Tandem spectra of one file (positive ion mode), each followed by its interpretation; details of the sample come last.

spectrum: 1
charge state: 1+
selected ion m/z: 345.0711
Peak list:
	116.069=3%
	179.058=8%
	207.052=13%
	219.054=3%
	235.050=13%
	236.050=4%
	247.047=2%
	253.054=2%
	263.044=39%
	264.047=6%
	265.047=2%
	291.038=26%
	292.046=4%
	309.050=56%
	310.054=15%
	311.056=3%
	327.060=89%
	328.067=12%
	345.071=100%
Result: Likely formula C16H12N2O7 ([M+H]+, ion C16H13N2O7+). Eluted at 63 s.
Fragment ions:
345.071 = C16H13N2O7+ (precursor)
328.067 = C16H12N2O6+•
327.060 = C16H11N2O6+ loss of H2O
309.050 = C16H9N2O5+ loss of 2 H2O
292.046 = C13H10NO7+ loss of C3H3N
207.052 = C10H9NO4+•

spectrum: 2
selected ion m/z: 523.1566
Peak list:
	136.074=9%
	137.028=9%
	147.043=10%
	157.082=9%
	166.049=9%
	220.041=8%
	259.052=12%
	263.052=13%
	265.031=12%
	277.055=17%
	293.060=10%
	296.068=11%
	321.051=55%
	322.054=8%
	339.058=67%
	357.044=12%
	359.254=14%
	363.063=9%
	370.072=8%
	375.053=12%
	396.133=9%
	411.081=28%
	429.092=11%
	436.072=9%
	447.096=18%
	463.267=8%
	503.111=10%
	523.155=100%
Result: Unassigned. Eluted at 86 s.

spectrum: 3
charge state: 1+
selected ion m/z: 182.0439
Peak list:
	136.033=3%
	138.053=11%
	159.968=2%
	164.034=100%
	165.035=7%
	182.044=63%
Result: Likely formula C8H7NO4 ([M+H]+, ion C8H8NO4+). Eluted at 93 s.
Fragment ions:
182.044 = C8H8NO4+ (precursor)
164.034 = C8H6NO3+ loss of H2O

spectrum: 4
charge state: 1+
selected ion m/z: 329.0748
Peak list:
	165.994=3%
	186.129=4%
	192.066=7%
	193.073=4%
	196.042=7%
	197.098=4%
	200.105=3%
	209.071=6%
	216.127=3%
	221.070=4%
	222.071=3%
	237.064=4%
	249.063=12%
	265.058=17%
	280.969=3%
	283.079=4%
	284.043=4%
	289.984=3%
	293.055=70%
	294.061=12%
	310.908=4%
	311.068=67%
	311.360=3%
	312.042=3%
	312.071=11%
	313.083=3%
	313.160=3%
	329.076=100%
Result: Likely formula C16H12N2O6 ([M+H]+, ion C16H13N2O6+). Eluted at 96 s.
Fragment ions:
329.076 = C16H13N2O6+ (precursor)
293.055 = C16H9N2O4+ loss of 2 H2O
265.058 = C12H11NO6+•
249.063 = C12H11NO5+•
221.070 = C14H9N2O+
209.071 = C13H9N2O+
192.066 = C10H10NO3+
Chance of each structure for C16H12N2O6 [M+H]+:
Actinocin, Cc1c2oc3c(C)ccc(C(=O)O)c3nc-2c(C(=O)O)c(N)c1=O 0.11
other 0.89

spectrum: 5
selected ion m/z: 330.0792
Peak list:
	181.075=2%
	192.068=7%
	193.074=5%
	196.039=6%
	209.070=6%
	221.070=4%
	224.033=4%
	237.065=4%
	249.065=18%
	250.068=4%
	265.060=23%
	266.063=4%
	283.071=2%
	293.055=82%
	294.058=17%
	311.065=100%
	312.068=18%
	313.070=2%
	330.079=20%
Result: Unknown. Eluted at 106 s.

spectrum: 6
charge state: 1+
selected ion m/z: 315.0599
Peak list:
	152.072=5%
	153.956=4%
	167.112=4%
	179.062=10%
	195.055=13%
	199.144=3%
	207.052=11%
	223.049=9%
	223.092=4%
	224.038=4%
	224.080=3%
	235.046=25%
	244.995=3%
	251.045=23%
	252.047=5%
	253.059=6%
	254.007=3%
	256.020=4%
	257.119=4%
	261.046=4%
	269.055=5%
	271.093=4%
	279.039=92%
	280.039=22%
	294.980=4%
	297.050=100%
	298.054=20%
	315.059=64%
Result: Likely formula C15H10N2O6 ([M+H]+, ion C15H11N2O6+). Eluted at 112 s.
Fragment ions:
315.059 = C15H11N2O6+ (precursor)
297.050 = C15H9N2O5+ loss of H2O
269.055 = C14H9N2O4+ loss of CH2O2
253.059 = C14H9N2O3+ loss of CH2O3
235.046 = C11H9NO5+•
223.049 = C13H7N2O2+ loss of C2H4O4
195.055 = C12H7N2O+

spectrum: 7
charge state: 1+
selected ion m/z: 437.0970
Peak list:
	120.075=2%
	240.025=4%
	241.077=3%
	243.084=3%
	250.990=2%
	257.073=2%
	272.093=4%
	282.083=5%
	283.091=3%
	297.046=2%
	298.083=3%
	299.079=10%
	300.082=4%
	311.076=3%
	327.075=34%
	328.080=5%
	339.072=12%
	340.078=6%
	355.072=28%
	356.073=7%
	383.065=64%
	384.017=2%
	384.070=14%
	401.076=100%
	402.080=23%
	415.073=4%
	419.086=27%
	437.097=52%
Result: Likely formula C22H16N2O8 ([M+H]+, ion C22H17N2O8+). Eluted at 116 s.
Fragment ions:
437.097 = C22H17N2O8+ (precursor)
419.086 = C22H15N2O7+ loss of H2O
401.076 = C22H13N2O6+ loss of 2 H2O
355.072 = C21H11N2O4+ loss of CH6O4
339.072 = C18H13NO6+•
327.075 = C20H11N2O3+

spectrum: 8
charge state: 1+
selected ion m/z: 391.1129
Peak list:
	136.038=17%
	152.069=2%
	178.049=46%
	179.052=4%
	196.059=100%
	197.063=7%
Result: The ion is C18H19N2O8+. Eluted at 117 s.
Fragment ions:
196.059 = C9H10NO4+
178.049 = C9H8NO3+
136.038 = C7H6NO2+

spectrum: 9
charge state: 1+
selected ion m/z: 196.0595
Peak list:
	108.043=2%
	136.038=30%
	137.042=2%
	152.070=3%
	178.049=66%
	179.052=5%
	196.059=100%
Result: The ion is C9H10NO4+. Eluted at 118 s.
Fragment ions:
196.059 = C9H10NO4+ (precursor)
178.049 = C9H8NO3+ loss of H2O
152.070 = C8H10NO2+ loss of CO2
136.038 = C7H6NO2+ loss of C2H4O2

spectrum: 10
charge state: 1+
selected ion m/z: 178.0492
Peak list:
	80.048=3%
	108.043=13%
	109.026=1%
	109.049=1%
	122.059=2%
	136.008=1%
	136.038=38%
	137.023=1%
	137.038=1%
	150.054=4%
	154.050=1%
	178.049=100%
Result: C9H9NO4, seen as [M+H-H2O]+; assigned to N-Acetyl Mesalazine, CC(=O)Nc1ccc(O)c(C(=O)O)c1. Eluted at 118 s.
Fragment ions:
178.049 = C9H8NO3+ (precursor)
150.054 = C8H8NO2+ loss of CO
136.038 = C7H6NO2+ loss of C2H2O
122.059 = C7H8NO+ loss of C2O2
108.043 = C6H6NO+ loss of C3H2O2
Chance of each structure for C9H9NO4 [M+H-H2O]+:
N-Acetyl Mesalazine, CC(=O)Nc1ccc(O)c(C(=O)O)c1 0.92
other 0.08

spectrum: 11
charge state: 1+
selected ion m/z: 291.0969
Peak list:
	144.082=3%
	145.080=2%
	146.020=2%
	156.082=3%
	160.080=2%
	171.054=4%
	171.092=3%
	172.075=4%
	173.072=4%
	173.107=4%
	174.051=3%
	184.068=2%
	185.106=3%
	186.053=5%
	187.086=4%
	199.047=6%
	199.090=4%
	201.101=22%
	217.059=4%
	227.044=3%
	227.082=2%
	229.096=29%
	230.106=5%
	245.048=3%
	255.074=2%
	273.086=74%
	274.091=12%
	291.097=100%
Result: Likely formula C14H14N2O5 ([M+H]+, ion C14H15N2O5+). Eluted at 125 s.
Fragment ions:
291.097 = C14H15N2O5+ (precursor)
273.086 = C14H13N2O4+ loss of H2O
229.096 = C13H13N2O2+ loss of CH2O3
201.101 = C12H13N2O+ loss of C2H2O4
187.086 = C11H11N2O+
185.106 = C12H13N2+
173.107 = C11H13N2+
173.072 = C10H9N2O+
172.075 = C11H10NO+
171.054 = C10H7N2O+

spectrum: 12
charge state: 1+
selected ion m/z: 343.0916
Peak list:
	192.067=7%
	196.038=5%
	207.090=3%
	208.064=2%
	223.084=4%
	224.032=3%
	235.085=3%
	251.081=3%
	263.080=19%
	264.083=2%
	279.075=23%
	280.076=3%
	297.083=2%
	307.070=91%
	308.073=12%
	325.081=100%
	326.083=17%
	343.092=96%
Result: Likely formula C17H14N2O6 ([M+H]+, ion C17H15N2O6+). Eluted at 130 s.
Fragment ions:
343.092 = C17H15N2O6+ (precursor)
325.081 = C17H13N2O5+ loss of H2O
307.070 = C17H11N2O4+ loss of 2 H2O
279.075 = C16H11N2O3+ loss of CH2O2 + H2O
263.080 = C16H11N2O2+ loss of CH4O4

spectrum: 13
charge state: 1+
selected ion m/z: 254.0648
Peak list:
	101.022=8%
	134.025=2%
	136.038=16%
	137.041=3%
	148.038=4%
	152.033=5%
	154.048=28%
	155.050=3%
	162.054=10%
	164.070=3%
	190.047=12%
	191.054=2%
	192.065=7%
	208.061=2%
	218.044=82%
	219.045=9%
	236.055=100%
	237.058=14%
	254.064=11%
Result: The ion is C11H12NO6+. Class: Benzene and substituted derivatives. Eluted at 130 s.
Fragment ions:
254.064 = C11H12NO6+ (precursor)
236.055 = C11H10NO5+ loss of H2O
218.044 = C11H8NO4+ loss of 2 H2O
192.065 = C10H10NO3+ loss of CH2O3
162.054 = C9H8NO2+ loss of C2H4O4
154.048 = C7H8NO3+
148.038 = C8H6NO2+
101.022 = C4H5O3+

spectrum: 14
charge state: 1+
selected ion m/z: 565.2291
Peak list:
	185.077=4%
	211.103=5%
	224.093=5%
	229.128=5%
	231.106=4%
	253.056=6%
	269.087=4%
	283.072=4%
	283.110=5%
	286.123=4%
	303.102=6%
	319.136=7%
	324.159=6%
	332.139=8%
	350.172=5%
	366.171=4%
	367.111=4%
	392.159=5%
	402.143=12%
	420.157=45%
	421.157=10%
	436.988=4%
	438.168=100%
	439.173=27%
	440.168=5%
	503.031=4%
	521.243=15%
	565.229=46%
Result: Best formula C32H31F3N2O4 as [M+H]+; not identified further. Eluted at 133 s.
Fragment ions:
565.229 = C32H32F3N2O4+ (precursor)
521.243 = C31H32F3N2O2+ loss of CO2
392.159 = C25H21F3N+
366.171 = C22H24NO4+
253.056 = C15H7F2N2+
224.093 = C11H14NO4+
211.103 = C11H13F2N2+

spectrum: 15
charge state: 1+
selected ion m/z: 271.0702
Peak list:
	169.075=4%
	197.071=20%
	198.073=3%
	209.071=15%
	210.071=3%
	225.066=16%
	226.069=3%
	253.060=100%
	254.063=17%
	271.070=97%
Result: Likely formula C14H10N2O4 ([M+H]+, ion C14H11N2O4+). Eluted at 135 s.
Fragment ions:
271.070 = C14H11N2O4+ (precursor)
253.060 = C14H9N2O3+ loss of H2O
225.066 = C13H9N2O2+ loss of CH2O2
209.071 = C13H9N2O+ loss of CH2O3
197.071 = C12H9N2O+ loss of C2H2O3
169.075 = C11H9N2+

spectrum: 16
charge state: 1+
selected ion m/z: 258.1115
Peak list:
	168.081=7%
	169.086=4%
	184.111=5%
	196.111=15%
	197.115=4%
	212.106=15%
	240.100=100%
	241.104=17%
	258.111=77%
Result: Likely formula C15H15NO3 ([M+H]+, ion C15H16NO3+). Eluted at 135 s.
Fragment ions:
258.111 = C15H16NO3+ (precursor)
240.100 = C15H14NO2+ loss of H2O
212.106 = C14H14NO+ loss of CH2O2
196.111 = C14H14N+ loss of CH2O3
184.111 = C13H14N+ loss of C2H2O3
168.081 = C12H10N+ loss of C3H6O3

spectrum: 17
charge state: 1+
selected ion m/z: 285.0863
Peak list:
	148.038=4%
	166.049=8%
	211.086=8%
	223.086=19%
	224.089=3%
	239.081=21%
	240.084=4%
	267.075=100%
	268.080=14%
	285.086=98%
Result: Likely formula C15H12N2O4 ([M+H]+, ion C15H13N2O4+). Eluted at 142 s.
Fragment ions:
285.086 = C15H13N2O4+ (precursor)
267.075 = C15H11N2O3+ loss of H2O
239.081 = C14H11N2O2+ loss of CH2O2
223.086 = C14H11N2O+ loss of CH2O3
211.086 = C13H11N2O+ loss of C2H2O3
166.049 = C8H8NO3+
148.038 = C8H6NO2+
Chance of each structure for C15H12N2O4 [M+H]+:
Cc1ncc(CO)c(-c2nc3ccccc3c(=O)o2)c1O (in silico) 0.07
Griseoluteic acid, COc1ccc(CO)c2nc3cccc(C(=O)O)c3nc12 0.04
other 0.89

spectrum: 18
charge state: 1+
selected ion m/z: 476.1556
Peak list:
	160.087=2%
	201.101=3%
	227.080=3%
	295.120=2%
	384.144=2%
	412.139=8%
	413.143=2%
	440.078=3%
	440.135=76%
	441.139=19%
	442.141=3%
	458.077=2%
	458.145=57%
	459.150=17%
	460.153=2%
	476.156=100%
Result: Formula only (level 4): ion C23H26NO10+; adduct uncertain. Eluted at 143 s.
Fragment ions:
476.156 = C23H26NO10+ (precursor)
458.145 = C23H24NO9+ loss of H2O
440.135 = C23H22NO8+ loss of 2 H2O
412.139 = C22H22NO7+ loss of CH2O2 + H2O

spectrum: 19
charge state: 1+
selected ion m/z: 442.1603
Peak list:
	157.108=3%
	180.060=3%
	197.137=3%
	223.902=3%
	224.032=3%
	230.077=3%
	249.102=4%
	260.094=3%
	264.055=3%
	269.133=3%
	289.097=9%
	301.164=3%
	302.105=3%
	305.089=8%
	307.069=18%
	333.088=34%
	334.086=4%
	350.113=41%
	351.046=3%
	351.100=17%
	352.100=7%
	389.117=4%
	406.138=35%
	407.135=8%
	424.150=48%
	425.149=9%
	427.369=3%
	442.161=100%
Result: Ion C20H21FN7O4+; neutral C20H20FN7O4, RDBE 14; structure open. Eluted at 143 s.
Fragment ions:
442.161 = C20H21FN7O4+ (precursor)
424.150 = C20H19FN7O3+ loss of H2O
406.138 = C20H18N6O4+•
389.117 = C20H14FN6O2+ loss of 2 H2O + NH3
351.100 = C17H12FN6O2+ loss of C3H9NO2
260.094 = C12H11FN5O+
230.077 = C9H8N7O+
157.108 = C6H13N4O+

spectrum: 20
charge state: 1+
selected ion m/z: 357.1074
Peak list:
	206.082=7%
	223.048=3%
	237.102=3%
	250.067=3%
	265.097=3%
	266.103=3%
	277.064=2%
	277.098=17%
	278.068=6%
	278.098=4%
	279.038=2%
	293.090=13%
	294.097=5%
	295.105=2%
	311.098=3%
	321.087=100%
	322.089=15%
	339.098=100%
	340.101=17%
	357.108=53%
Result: Likely formula C18H16N2O6 ([M+H]+, ion C18H17N2O6+). Eluted at 146 s.
Fragment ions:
339.098 = C18H15N2O5+ loss of H2O
321.087 = C18H13N2O4+ loss of 2 H2O
293.090 = C17H13N2O3+ loss of CH2O2 + H2O
277.098 = C17H13N2O2+ loss of CH4O4
206.082 = C11H12NO3+
Chance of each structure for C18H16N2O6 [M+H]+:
minocromil, CCCc1c2nc(C(=O)O)cc(NC)c2cc2c(=O)cc(C(=O)O)oc12 0.06
CC1(C)C=Cc2cc(-c3c(C(=O)O)c(N)[nH]c(=O)c3C(=O)O)ccc2O1 0.03
CCCCc1cc2c(=O)cc(C(=O)O)[nH]c2c2c(=O)cc(C(=O)O)[nH]c12 0.03
other 0.88

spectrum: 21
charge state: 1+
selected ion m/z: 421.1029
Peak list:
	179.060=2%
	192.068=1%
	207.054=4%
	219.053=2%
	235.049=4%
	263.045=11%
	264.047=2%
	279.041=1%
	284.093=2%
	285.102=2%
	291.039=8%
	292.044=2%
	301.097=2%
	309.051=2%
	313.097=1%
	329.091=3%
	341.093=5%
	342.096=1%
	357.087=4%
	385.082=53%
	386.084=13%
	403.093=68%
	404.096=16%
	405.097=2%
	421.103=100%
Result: Likely formula C22H16N2O7 ([M+H]+, ion C22H17N2O7+). Eluted at 153 s.
Fragment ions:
421.103 = C22H17N2O7+ (precursor)
403.093 = C22H15N2O6+ loss of H2O
385.082 = C22H13N2O5+ loss of 2 H2O
357.087 = C21H13N2O4+ loss of CH2O2 + H2O
341.093 = C21H13N2O3+ loss of CH4O4
329.091 = C20H13N2O3+ loss of C2H4O4
207.054 = C13H7N2O+

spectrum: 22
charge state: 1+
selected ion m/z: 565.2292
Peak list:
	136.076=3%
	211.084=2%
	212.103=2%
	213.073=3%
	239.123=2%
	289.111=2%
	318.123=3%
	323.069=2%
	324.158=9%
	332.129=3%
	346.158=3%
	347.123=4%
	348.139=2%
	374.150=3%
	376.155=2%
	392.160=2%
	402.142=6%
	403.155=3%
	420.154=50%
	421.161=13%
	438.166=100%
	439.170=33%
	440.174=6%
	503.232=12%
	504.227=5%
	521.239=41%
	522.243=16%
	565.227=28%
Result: Best formula C32H31F3N2O4 as [M+H]+; not identified further. Eluted at 159 s.
Fragment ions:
565.227 = C32H32F3N2O4+ (precursor)
521.239 = C31H32F3N2O2+ loss of CO2

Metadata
Sample origin: Homo sapiens
Acquired on: maXis
Study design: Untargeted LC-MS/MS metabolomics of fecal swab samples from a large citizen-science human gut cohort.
Material: feces
Clinical group: unhealthy (not otherwise specified)
Extract: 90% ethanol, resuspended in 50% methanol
Project: AmericanGut3K dataset
Keywords: Fecal
